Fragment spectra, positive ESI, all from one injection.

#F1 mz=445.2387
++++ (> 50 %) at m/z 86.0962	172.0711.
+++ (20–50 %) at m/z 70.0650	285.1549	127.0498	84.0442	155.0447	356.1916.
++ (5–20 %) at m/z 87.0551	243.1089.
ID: Ion C18H33N6O7+, likely [M+H]+ of C18H32N6O7; structure open. Estimated probability 0.94. Observed at 0.9 min.
Assigned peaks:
- 70.0650 = C4H8N+
- 84.0442 = C4H6NO+
- 86.0962 = C5H12N+
- 87.0551 = C3H7N2O+
- 127.0498 = C5H7N2O2+
- 155.0447 = C6H7N2O3+
- 172.0711 = C6H10N3O3+
- 243.1089 = C9H15N4O4+
- 285.1549 = C12H21N4O4+ loss of C6H12N2O3
- 356.1916 = C15H26N5O5+ loss of C3H7NO2
Structure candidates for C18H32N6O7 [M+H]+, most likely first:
- CC(C)CC(NC(=O)C(CC(N)=O)NC(=O)CN)C(=O)NC(C)C(=O)NC(C)C(=O)O (in silico), p=0.11
- not listed, p=0.89

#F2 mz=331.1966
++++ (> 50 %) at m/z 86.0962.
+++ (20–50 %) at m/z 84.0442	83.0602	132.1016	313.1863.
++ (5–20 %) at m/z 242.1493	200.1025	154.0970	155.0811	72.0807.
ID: Ion C14H27N4O5+, likely [M+H]+ of C14H26N4O5; structure open. Estimated probability 0.94. Observed at 0.9 min.
Assigned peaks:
- 72.0807 = C4H10N+
- 83.0602 = C4H7N2+
- 84.0442 = C4H6NO+
- 86.0962 = C5H12N+
- 132.1016 = C6H14NO2+ loss of C8H13N3O3
- 154.0970 = C7H12N3O+ loss of C7H15NO4
- 155.0811 = C7H11N2O2+ loss of C7H16N2O3
- 200.1025 = C8H14N3O3+ loss of C6H13NO2
- 242.1493 = C11H20N3O3+ loss of C3H7NO2
- 313.1863 = C14H25N4O4+ loss of H2O
Structure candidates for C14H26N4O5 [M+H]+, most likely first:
- Leu-Gln-Ala, CC(C)CC(N)C(=O)NC(CCC(N)=O)C(=O)NC(C)C(=O)O, p=0.16
- Ile-Gln-Ala, CCC(C)C(N)C(=O)NC(CCC(N)=O)C(=O)NC(C)C(=O)O, p=0.06
- not listed, p=0.78

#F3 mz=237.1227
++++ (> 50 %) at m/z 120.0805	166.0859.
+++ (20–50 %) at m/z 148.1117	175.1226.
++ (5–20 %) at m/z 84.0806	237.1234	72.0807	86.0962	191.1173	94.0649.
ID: Ion C12H17N2O3+, likely [M+H]+ of C12H16N2O3; structure open. Estimated probability 0.85. Observed at 0.9 min.
Assigned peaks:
- 72.0807 = C4H10N+ loss of C8H7NO3
- 84.0806 = C5H10N+ loss of C7H7NO3
- 86.0962 = C5H12N+ loss of C7H5NO3
- 94.0649 = C6H8N+ loss of C6H9NO3
- 120.0805 = C8H10N+ loss of C4H7NO3
- 148.1117 = C10H14N+ loss of C2H3NO3
- 166.0859 = C9H12NO2+ loss of C3H5NO
- 175.1226 = C11H15N2+ loss of CH2O3
- 191.1173 = C11H15N2O+ loss of CH2O2
- 237.1234 = C12H17N2O3+ precursor
Structure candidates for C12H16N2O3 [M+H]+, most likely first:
- Ala-phe, CC(N)C(=O)NC(Cc1ccccc1)C(=O)O, p=0.18
- not listed, p=0.82

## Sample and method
Species: Mus musculus
Mass spectrometer: Q Exactive
Study design: Mouse stomach tissue and stomach content were profiled by untargeted LC-MS/MS to map the gut metabolome in Chagas disease. Infected and uninfected mice were sampled at two time points (12 and 89 days).
Preparation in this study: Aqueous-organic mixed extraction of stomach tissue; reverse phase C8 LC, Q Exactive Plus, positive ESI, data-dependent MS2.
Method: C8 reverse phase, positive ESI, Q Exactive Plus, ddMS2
Material: stomach tissue
Data set: Mice GIMap Stomach Positive
